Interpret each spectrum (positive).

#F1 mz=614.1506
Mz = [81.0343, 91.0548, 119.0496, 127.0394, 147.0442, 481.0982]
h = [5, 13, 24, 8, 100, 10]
annotation = ["C5H5O+", "C7H7+", "C8H7O+", "C6H7O3+", "C9H7O2+", "C21H21O13+ loss of C8H7NO"]
Assignment: Ion formula C29H28NO14+; adduct and structure open. Estimated probability 0.94. CE 27.5.

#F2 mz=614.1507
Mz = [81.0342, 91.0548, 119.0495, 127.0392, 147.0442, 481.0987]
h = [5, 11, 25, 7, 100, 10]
annotation = ["C5H5O+", "C7H7+", "C8H7O+", "C6H7O3+", "C9H7O2+", "C21H21O13+ loss of C8H7NO"]
Assignment: Ion formula C29H28NO14+; adduct and structure open. Estimated probability 0.94. CE 27.5.

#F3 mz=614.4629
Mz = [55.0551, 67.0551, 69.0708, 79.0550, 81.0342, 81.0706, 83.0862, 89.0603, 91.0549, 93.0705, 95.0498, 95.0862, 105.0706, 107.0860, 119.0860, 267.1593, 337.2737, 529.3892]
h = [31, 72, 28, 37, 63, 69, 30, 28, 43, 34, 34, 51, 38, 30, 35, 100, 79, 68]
annotation = ["C4H7+", "C5H7+", "C5H9+", "C6H7+", "C5H5O+", "C6H9+", "C6H11+", "", "C7H7+", "C7H9+", "C6H7O+", "C7H11+", "C8H9+", "C8H11+", "C9H11+", "C15H23O4+", "C21H37O3+", "C33H53O5+ loss of CH11NO3"]
Assignment: Likely formula C34H60O8 ([M+NH4]+, ion C34H64NO8+). Estimated probability 0.98. CE 27.5.

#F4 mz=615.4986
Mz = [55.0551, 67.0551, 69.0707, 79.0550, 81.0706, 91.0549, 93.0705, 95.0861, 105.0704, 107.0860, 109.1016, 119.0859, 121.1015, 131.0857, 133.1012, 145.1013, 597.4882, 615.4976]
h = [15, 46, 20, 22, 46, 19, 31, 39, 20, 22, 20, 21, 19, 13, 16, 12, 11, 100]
annotation = ["C4H7+", "C5H7+", "C5H9+", "C6H7+", "C6H9+", "C7H7+", "C7H9+", "C7H11+", "C8H9+", "C8H11+", "C8H13+", "C9H11+", "C9H13+", "C10H11+", "C10H13+", "C11H13+", "C39H65O4+ loss of H2O", "C39H67O5+ precursor"]
Assignment: Likely formula C39H66O5 ([M+H]+, ion C39H67O5+). Estimated probability 0.96. CE 27.5.

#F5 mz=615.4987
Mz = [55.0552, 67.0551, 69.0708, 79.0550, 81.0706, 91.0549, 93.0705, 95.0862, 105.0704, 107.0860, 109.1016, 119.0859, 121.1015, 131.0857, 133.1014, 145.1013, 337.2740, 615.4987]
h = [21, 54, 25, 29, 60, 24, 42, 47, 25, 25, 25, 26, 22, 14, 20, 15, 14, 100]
annotation = ["C4H7+", "C5H7+", "C5H9+", "C6H7+", "C6H9+", "C7H7+", "C7H9+", "C7H11+", "C8H9+", "C8H11+", "C8H13+", "C9H11+", "C9H13+", "C10H11+", "C10H13+", "C11H13+", "C21H37O3+", "C39H67O5+ precursor"]
Assignment: Likely formula C39H66O5 ([M+H]+, ion C39H67O5+). Estimated probability 0.96. CE 27.5.

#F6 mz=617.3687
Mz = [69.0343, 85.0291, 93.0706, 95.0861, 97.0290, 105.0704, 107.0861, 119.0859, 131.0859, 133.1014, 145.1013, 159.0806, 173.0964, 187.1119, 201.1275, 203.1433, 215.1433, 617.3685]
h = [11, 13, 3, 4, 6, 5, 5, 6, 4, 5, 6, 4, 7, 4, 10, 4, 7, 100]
annotation = ["C4H5O+", "C4H5O2+", "C7H9+", "C7H11+", "C5H5O2+", "C8H9+", "C8H11+", "C9H11+", "C10H11+", "C10H13+", "C11H13+", "C11H11O+", "C12H13O+", "C13H15O+", "C14H17O+", "C14H19O+", "C15H19O+", "C35H53O9+ precursor"]
Assignment: Likely formula C35H52O9 ([M+H]+, ion C35H53O9+). Estimated probability 0.93. CE 27.5.

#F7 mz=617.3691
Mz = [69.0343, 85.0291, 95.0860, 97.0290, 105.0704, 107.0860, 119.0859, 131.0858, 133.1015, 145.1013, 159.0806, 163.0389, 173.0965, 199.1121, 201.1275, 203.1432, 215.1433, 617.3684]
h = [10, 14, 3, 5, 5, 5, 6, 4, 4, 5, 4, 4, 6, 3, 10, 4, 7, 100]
annotation = ["C4H5O+", "C4H5O2+", "C7H11+", "C5H5O2+", "C8H9+", "C8H11+", "C9H11+", "C10H11+", "C10H13+", "C11H13+", "C11H11O+", "C9H7O3+", "C12H13O+", "C14H15O+", "C14H17O+", "C14H19O+", "C15H19O+", "C35H53O9+ precursor"]
Assignment: Likely formula C35H52O9 ([M+H]+, ion C35H53O9+). Estimated probability 0.93. CE 27.5.

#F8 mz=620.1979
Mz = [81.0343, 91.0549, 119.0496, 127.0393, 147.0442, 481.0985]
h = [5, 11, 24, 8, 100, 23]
annotation = ["C5H5O+", "C7H7+", "C8H7O+", "C6H7O3+", "C9H7O2+", "C21H21O13+ loss of C8H13NO"]
Assignment: Likely formula C29H30O14 ([M+NH4]+, ion C29H34NO14+). Estimated probability 0.94. CE 27.5.

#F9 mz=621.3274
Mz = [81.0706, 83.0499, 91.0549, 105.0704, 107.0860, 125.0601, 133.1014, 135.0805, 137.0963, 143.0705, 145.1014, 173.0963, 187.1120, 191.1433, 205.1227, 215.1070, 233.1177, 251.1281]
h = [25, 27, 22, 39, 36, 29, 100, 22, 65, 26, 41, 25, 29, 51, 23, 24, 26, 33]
annotation = ["C6H9+", "C5H7O+", "C7H7+", "C8H9+", "C8H11+", "C7H9O2+", "C10H13+", "C9H11O+", "C9H13O+", "C7H11O3+", "C11H13+", "C12H13O+", "C13H15O+", "C13H19O+", "C13H17O2+", "C14H15O2+", "C14H17O3+", "C14H19O4+"]
Assignment: Ion formula C33H49O11+; adduct and structure open. Estimated probability 0.99. CE 27.5.

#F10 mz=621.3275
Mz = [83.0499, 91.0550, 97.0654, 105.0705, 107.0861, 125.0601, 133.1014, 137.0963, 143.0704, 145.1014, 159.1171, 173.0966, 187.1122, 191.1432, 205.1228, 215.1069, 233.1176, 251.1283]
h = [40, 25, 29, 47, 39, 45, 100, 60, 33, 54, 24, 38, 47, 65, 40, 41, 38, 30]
annotation = ["C5H7O+", "C7H7+", "C6H9O+", "C8H9+", "C8H11+", "C7H9O2+", "C10H13+", "C9H13O+", "C7H11O3+", "C11H13+", "C12H15+", "C12H13O+", "C13H15O+", "C13H19O+", "C13H17O2+", "C14H15O2+", "C14H17O3+", "C14H19O4+"]
Assignment: Ion formula C33H49O11+; adduct and structure open. Estimated probability 0.99. CE 27.5.

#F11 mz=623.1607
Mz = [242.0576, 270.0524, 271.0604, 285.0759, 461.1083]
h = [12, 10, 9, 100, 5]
annotation = ["C14H10O4+•", "C15H10O5+•", "C15H11O5+", "C16H13O5+", "C22H21O11+ loss of C6H10O5"]
Assignment: Likely formula C28H30O16 ([M+H]+, ion C28H31O16+). Estimated probability 0.98. CE 27.5.

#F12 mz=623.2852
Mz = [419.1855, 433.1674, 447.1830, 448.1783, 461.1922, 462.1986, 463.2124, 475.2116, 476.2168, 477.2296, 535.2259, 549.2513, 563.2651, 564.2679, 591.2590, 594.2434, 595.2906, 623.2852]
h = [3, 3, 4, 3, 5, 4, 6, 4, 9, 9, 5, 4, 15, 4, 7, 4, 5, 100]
annotation = ["", "", "", "", "C22H23N9O3+•", "", "", "", "", "", "C29H26FN9O+•", "C28H32FN7O4+•", "C27H32FN10O3+ loss of C2H4O2", "", "C28H32FN10O4+ loss of CH4O", "", "C28H36FN10O4+ loss of CO", "C29H36FN10O5+ precursor"]
Assignment: Best formula C29H35FN10O5 as [M+H]+; not identified further. CE 27.5.

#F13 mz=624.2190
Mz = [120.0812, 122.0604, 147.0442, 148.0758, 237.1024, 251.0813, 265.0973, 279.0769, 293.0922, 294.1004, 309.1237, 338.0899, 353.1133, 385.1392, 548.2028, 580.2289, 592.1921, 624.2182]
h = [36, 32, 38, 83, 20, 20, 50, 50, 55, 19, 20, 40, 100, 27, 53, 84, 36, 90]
annotation = ["C8H10N+", "C7H8NO+", "C9H7O2+", "C9H10NO+", "C15H13N2O+", "C15H11N2O2+", "C16H13N2O2+", "C16H11N2O3+", "C17H13N2O3+", "C17H14N2O3+•", "C18H17N2O3+", "C18H14N2O5+•", "C19H17N2O5+", "C20H21N2O6+", "C29H30N3O8+ loss of C2H4O3", "C30H34N3O9+ loss of CO2", "", "C31H34N3O11+ precursor"]
Assignment: Likely formula C31H33N3O11 ([M+H]+, ion C31H34N3O11+). Estimated probability 0.94. CE 27.5.

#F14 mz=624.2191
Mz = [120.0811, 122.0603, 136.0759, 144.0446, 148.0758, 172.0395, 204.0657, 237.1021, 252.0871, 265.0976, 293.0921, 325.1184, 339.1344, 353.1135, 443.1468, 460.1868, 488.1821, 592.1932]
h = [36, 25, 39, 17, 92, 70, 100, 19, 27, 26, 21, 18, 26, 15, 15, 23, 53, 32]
annotation = ["C8H10N+", "C7H8NO+", "C8H10NO+", "C9H6NO+", "C9H10NO+", "C10H6NO2+", "C11H10NO3+", "C15H13N2O+", "C12H14NO5+", "C16H13N2O2+", "C17H13N2O3+", "C18H17N2O4+", "C19H19N2O4+", "C19H17N2O5+", "C22H23N2O8+ loss of C9H11NO3", "C26H26N3O5+ loss of C5H8O6", "C27H26N3O6+ loss of C4H8O5", "C30H30N3O10+ loss of CH4O"]
Assignment: Likely formula C31H33N3O11 ([M+H]+, ion C31H34N3O11+). Estimated probability 0.91. CE 27.5.

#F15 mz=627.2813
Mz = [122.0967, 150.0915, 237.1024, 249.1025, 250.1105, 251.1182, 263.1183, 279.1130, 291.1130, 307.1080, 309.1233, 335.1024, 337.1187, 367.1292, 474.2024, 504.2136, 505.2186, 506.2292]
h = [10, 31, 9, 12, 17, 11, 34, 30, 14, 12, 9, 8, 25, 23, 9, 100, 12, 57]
annotation = ["C8H12N+", "C9H12NO+", "C15H13N2O+", "C16H13N2O+", "C16H14N2O+•", "C16H15N2O+", "C17H15N2O+", "C17H15N2O2+", "C18H15N2O2+", "C18H15N2O3+", "C18H17N2O3+", "C19H15N2O4+", "C19H17N2O4+", "C20H19N2O5+", "C27H28N3O5+ loss of C8H11NO2", "C28H30N3O6+ loss of C7H9NO", "", "C28H32N3O6+ loss of C7H7NO"]
Assignment: Likely formula C35H38N4O7 ([M+H]+, ion C35H39N4O7+). Class: Tetrapyrroles and derivatives. Estimated probability 0.96. CE 27.5.

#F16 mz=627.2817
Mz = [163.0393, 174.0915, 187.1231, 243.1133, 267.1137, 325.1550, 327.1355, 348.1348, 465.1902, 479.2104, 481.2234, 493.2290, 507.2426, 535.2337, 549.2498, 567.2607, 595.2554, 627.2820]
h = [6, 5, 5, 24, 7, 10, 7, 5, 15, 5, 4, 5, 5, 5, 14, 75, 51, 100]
annotation = ["C9H7O3+", "C11H12NO+", "C12H15N2+", "C14H15N2O2+", "C16H15N2O2+", "C19H21N2O3+", "C18H19N2O4+", "C20H18N3O3+", "C25H27N3O6+•", "", "", "", "", "C32H31N4O4+ loss of C3H8O3", "C33H33N4O4+ loss of C2H6O3", "C33H35N4O5+ loss of C2H4O2", "C34H35N4O6+ loss of CH4O", "C35H39N4O7+ precursor"]
Assignment: Likely formula C35H38N4O7 ([M+H]+, ion C35H39N4O7+). Class: Tetrapyrroles and derivatives. Estimated probability 0.98. CE 27.5.
Candidates for C35H38N4O7 [M+H]+, with the chance of each: C=CC1=C(C)C(=CC2=NC(=C3c4[nH]c(Cc5[nH]c(C=O)c(C)c5CC)c(C)c4C(=O)C3C(=O)OC)C(CCC(=O)O)C2C)NC1=O (0.11); something else (0.89)

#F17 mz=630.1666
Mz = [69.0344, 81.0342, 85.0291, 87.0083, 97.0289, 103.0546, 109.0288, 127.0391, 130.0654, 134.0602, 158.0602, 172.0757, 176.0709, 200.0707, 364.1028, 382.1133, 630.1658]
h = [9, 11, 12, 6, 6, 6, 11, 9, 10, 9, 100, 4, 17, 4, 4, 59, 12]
annotation = ["C4H5O+", "C5H5O+", "C4H5O2+", "C3H3O3+", "C5H5O2+", "C8H7+", "C6H5O2+", "C6H7O3+", "C9H8N+", "C8H8NO+", "C10H8NO+", "C11H10NO+", "C10H10NO2+", "C12H10NO2+", "C17H18NO8+", "C17H20NO9+", "C26H32NO17+ precursor"]
Assignment: Ion formula C26H32NO17+; adduct and structure open. Estimated probability 0.99. CE 27.5.

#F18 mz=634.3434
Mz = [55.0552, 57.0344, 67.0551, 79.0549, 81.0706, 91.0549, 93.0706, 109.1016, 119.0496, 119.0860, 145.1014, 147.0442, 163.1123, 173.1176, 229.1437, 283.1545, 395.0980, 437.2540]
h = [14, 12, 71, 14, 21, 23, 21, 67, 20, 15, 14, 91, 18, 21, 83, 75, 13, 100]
annotation = ["C4H7+", "C3H5O+", "C5H7+", "C6H7+", "C6H9+", "C7H7+", "C7H9+", "C8H13+", "C8H7O+", "C9H11+", "C11H13+", "C9H7O2+", "C11H15O+", "C9H17O3+", "C12H21O4+", "C15H23O5+", "", "C24H37O7+ loss of C6H15NO6"]
Assignment: Likely formula C30H48O13 ([M+NH4]+, ion C30H52NO13+). Estimated probability 0.97. CE 27.5.

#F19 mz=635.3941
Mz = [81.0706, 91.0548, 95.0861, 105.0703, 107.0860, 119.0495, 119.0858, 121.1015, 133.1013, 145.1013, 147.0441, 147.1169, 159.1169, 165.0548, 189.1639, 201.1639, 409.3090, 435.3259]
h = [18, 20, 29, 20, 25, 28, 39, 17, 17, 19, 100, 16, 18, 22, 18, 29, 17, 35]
annotation = ["C6H9+", "C7H7+", "C7H11+", "C8H9+", "C8H11+", "C8H7O+", "C9H11+", "C9H13+", "C10H13+", "C11H13+", "C9H7O2+", "C11H15+", "C12H15+", "C9H9O3+", "C14H21+", "C15H21+", "", "C30H43O2+"]
Assignment: Likely formula C39H54O7 ([M+H]+, ion C39H55O7+). Estimated probability 0.98. CE 27.5.

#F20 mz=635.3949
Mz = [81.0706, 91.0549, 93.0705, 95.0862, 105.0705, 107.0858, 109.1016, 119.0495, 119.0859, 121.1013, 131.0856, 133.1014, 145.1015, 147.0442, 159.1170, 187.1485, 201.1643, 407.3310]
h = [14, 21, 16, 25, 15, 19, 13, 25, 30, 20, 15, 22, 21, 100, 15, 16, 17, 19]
annotation = ["C6H9+", "C7H7+", "C7H9+", "C7H11+", "C8H9+", "C8H11+", "C8H13+", "C8H7O+", "C9H11+", "C9H13+", "C10H11+", "C10H13+", "C11H13+", "C9H7O2+", "C12H15+", "C14H19+", "C15H21+", "C29H43O+"]
Assignment: Likely formula C39H54O7 ([M+H]+, ion C39H55O7+). Estimated probability 0.96. CE 27.5.

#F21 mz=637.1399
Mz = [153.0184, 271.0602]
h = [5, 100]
annotation = ["C7H5O4+", "C15H11O5+"]
Assignment: Best ion formula, uncertain: C28H29O17+. Estimated probability 0.82. CE 27.5.

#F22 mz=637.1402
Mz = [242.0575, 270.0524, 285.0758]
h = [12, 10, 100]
annotation = ["C14H10O4+•", "C15H10O5+•", "C16H13O5+"]
Assignment: Likely formula C28H28O17 ([M+H]+, ion C28H29O17+). Estimated probability 0.94. CE 27.5.

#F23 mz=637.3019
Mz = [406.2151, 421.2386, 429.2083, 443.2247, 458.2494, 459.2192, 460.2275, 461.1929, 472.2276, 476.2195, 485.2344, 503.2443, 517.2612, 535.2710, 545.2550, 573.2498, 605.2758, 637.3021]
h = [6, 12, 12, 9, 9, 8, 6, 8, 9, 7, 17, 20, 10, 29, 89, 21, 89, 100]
annotation = ["", "", "", "C30H27N4+ loss of C7H14O6", "C33H32NO+ loss of C4H9N3O5", "C30H27N4O+ loss of C7H14O5", "C32H30NO2+ loss of C5H11N3O4", "", "C33H30NO2+ loss of C4H11N3O4", "C27H30N3O5+ loss of C10H11NO", "", "", "", "C33H35N4O3+ loss of C4H6O3", "C34H33N4O3+ loss of C3H8O3", "C35H33N4O4+ loss of C2H8O2", "C36H37N4O5+ loss of CH4O", "C37H41N4O6+ precursor"]
Assignment: Likely formula C37H40N4O6 ([M+H]+, ion C37H41N4O6+). Estimated probability 0.97. CE 27.5.
Candidates for C37H40N4O6 [M+H]+, with the chance of each: C=Cc1c(C)c2cc3[nH]c(cc4nc(c(CC(=O)OC)c5nc(cc1[nH]2)C(C)=C5C(=O)OC)C(CCC(=O)OC)C4C)c(C)c3C=C (0.23); something else (0.77)

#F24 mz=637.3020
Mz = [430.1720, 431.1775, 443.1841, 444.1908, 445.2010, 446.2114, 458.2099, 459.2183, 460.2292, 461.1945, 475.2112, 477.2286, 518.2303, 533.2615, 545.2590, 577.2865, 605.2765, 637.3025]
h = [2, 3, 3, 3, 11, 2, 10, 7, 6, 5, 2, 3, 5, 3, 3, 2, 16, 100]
annotation = ["C34H22+•", "C29H23N2O2+", "C26H25N3O4+•", "", "", "", "", "", "C32H30NO2+ loss of C5H11N3O4", "C26H27N3O5+•", "", "", "C29H32N3O6+ loss of C8H9N", "", "C36H35NO4+•", "", "C36H37N4O5+ loss of CH4O", "C37H41N4O6+ precursor"]
Assignment: Likely formula C37H40N4O6 ([M+H]+, ion C37H41N4O6+). Estimated probability 0.92. CE 27.5.
Candidates for C37H40N4O6 [M+H]+, with the chance of each: C=CC1=C(C)C2=CC3=NC(=C(CC(=O)OC)C4=NC(=CC5=NC(=CC1=N2)C(C)=C5CC)C(C)=C4C(=O)OC)C(CCC(=O)OC)C3C (0.17); C=Cc1c2[nH]c(c1C)C=C1NC(=C3c4[nH]c(c(C)c4C(=O)C3C(=O)OC)C=c3[nH]c(c(C=O)c3CC)=C2)C(CCC(=O)OCC)C1C (0.09); something else (0.74)

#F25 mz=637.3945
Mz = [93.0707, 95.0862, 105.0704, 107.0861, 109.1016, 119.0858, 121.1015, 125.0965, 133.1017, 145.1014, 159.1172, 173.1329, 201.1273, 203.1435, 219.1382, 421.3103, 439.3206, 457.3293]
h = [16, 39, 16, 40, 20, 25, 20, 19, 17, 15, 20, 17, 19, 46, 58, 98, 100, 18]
annotation = ["C7H9+", "C7H11+", "C8H9+", "C8H11+", "C8H13+", "C9H11+", "C9H13+", "", "C10H13+", "C11H13+", "C12H15+", "C13H17+", "", "C14H19O+", "", "", "C29H43O3+ loss of C6H14O7", ""]
Assignment: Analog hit: 3-O-beta-D-Glucopyranosylplatycodigenin | CC1(C)CCC2(C(=O)O)C(O)CC3(C)C(=CCC4C5(C)CC(O)C(OC6OC(CO)C(O)C(O)C6O)C(CO)(CO)C5CCC43C)C2C1 | [M+H]+ | delta -46.0055 | -CH2O2. 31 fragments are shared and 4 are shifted. So [M+H]+ of C35H56O10. Treat the relationship as a lead only. CE 27.5.

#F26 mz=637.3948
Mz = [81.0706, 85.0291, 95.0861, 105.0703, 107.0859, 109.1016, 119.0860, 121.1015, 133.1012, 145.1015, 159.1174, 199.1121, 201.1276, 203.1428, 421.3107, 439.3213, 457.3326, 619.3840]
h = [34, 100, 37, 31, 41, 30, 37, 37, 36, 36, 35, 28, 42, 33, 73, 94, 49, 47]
annotation = ["C6H9+", "C4H5O2+", "C7H11+", "C8H9+", "C8H11+", "C8H13+", "C9H11+", "C9H13+", "C10H13+", "C11H13+", "C12H15+", "C14H15O+", "C14H17O+", "C14H19O+", "", "C29H43O3+ loss of C6H14O7", "C29H45O4+ loss of C6H12O6", "C35H55O9+ loss of H2O"]
Assignment: Likely formula C35H56O10 ([M+H]+, ion C35H57O10+). Estimated probability 0.98. CE 27.5.

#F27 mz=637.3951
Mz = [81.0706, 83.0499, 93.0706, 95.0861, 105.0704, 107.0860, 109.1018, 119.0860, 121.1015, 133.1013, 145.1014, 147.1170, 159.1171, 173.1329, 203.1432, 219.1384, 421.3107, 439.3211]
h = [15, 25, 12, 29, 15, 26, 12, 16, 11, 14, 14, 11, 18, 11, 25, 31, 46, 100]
annotation = ["C6H9+", "", "C7H9+", "C7H11+", "C8H9+", "C8H11+", "C8H13+", "C9H11+", "C9H13+", "C10H13+", "C11H13+", "C11H15+", "C12H15+", "C13H17+", "C14H19O+", "", "", "C29H43O3+ loss of C6H14O7"]
Assignment: Level 3: related to the [M+H]+ ion of 3-O-beta-D-Glucopyranosylplatycodigenin, CC1(C)CCC2(C(=O)O)C(O)CC3(C)C(=CCC4C5(C)CC(O)C(OC6OC(CO)C(O)C(O)C6O)C(CO)(CO)C5CCC43C)C2C1, with -CH2O2 (-46.0055 Da). 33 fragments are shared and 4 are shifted. Ion C35H57O10+, neutral C35H56O10. The formula is firmer than the structure. CE 27.5.

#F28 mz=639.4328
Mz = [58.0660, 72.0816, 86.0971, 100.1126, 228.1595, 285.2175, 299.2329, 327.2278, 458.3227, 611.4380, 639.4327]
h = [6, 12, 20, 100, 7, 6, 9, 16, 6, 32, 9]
annotation = ["C3H8N+", "C4H10N+", "C5H12N+", "C6H14N+", "C12H22NO3+", "C15H29N2O3+", "C16H31N2O3+", "C17H31N2O4+", "C23H44N3O6+ loss of C10H15NO2", "C32H59N4O7+ loss of CO", "C33H59N4O8+ precursor"]
Assignment: Likely formula C33H58N4O8 ([M+H]+, ion C33H59N4O8+). Estimated probability 0.99. CE 27.5.
Candidates for C33H58N4O8 [M+H]+, with the chance of each: Sporidesmolide-I, CC(C)CC1N=C(O)C(C(C)C)N=C(O)C(C(C)C)OC(=O)C(CC(C)C)N(C)C(=O)C(C(C)C)N=C(O)C(C(C)C)OC1=O (0.30); CC(C)CC1NC(=O)C(C(C)C)NC(=O)CC(C)COC(=O)C(CC(C)C)N(C)C(=O)C(C(C)C)NC(=O)C(C(C)C)OC1=O (0.15); something else (0.55)

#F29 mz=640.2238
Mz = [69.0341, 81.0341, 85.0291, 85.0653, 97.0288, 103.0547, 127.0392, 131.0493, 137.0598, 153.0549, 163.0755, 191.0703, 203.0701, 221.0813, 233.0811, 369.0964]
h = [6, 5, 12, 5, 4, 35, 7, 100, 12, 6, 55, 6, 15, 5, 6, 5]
annotation = ["C4H5O+", "C5H5O+", "C4H5O2+", "C5H9O+", "C5H5O2+", "C8H7+", "C6H7O3+", "C9H7O+", "C8H9O2+", "C8H9O3+", "C10H11O2+", "C11H11O3+", "C12H11O3+", "C12H13O4+", "C13H13O4+", ""]
Assignment: Likely formula C29H34O15 ([M+NH4]+, ion C29H38NO15+). Estimated probability 0.99. CE 27.5.

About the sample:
Study organism: Perilla frutescens
MS platform: Q Exactive
Data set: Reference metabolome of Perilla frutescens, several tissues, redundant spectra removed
